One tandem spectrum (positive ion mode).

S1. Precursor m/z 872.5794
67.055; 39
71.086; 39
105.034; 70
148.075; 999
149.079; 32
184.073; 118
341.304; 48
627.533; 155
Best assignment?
Unassigned. It comes off at 866 s.

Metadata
Organism: Homo sapiens
Mass spectrometer: Q-Exactive MS
Study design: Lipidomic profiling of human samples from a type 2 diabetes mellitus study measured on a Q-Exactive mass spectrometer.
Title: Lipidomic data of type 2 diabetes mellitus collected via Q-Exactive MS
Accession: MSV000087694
